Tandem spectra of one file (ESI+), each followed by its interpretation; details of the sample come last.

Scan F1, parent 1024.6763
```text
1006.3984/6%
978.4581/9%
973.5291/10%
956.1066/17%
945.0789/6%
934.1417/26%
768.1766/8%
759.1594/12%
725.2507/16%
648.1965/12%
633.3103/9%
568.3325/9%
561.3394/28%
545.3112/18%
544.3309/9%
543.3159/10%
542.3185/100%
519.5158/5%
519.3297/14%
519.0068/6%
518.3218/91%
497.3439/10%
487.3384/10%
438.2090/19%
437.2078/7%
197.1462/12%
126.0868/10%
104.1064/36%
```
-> Not annotated. RT 11.3 min.

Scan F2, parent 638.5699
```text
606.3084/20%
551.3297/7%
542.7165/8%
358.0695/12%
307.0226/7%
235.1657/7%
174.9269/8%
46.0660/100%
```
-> Unknown. RT 15.0 min.

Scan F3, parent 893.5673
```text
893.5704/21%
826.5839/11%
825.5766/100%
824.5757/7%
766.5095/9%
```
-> No annotation. RT 12.9 min.

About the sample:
Organism: Homo sapiens
Acquired on: 6545 Q-TOF LC/MS
Dose: 5 uL injection
Method: reversed-phase LC
Dataset: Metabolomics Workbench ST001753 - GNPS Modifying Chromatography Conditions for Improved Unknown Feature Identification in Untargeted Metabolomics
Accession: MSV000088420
